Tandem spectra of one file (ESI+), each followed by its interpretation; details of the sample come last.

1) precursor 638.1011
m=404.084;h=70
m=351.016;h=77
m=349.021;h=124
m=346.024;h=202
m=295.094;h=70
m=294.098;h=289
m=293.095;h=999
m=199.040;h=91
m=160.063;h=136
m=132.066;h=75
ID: No annotation. Retention time: 33 s.

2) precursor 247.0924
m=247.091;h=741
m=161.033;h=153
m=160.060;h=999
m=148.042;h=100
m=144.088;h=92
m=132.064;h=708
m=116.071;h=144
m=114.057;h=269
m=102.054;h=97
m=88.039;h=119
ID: Composition C9H15N2O6+; not identified further. Retention time: 32 s.
Candidates, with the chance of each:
- O=C(O)CN(CO)CCN(CC(=O)O)CC(=O)O as [M+H-H2O]+ 0.17
- C=[N+](CCN(CC(=O)O)CC(=O)O)CC(=O)O as [M]+ 0.06
- not listed 0.77
Peaks:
- m/z 88.039 C3H6NO2+
- m/z 102.054 C4H8NO2+
- m/z 116.071 C5H10NO2+
- m/z 132.064 C5H10NO3+
- m/z 160.060 C6H10NO4+ (loss of C3H5NO2)
- m/z 161.033 C8H5N2O2+ (loss of CH10O4)
- m/z 247.091 C9H15N2O6+ precursor

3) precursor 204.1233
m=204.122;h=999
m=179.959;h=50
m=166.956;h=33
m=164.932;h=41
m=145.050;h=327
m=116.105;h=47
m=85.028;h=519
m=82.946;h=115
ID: Composition C9H18NO4+; not identified further. Retention time: 17 s.
Candidates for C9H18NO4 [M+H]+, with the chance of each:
- Acetylcarnitine, CC(=O)OC(CC(=O)O)C[N+](C)(C)C 0.30
- not listed 0.70
Peaks:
- m/z 85.028 C4H5O2+
- m/z 116.105 C6H14NO+ (loss of C3H4O3)
- m/z 145.050 C6H9O4+ (loss of C3H9N)
- m/z 204.122 C9H18NO4+ precursor

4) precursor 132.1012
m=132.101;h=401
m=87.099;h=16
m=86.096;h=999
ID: Ion C6H14NO2+, likely [M+H]+ of C6H13NO2; structure open. Class: Carboxylic acids and derivatives. Retention time: 22 s.
Candidates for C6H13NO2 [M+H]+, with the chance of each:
- Leucine, CC(C)CC(N)C(=O)O 0.50
- Isoleucine, CCC(C)C(N)C(=O)O 0.06
- not listed 0.44
Peaks:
- m/z 86.096 C5H12N+ (loss of CH2O2)
- m/z 132.101 C6H14NO2+ precursor

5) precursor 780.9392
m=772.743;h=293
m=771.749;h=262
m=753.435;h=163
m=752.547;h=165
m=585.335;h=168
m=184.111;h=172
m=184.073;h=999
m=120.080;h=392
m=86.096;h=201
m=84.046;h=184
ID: No confident match or formula. Retention time: 240 s.

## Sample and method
Organism or sample type: Homo sapiens
Mass spectrometer: maXis
Dataset: DrugMetabolism
Accession: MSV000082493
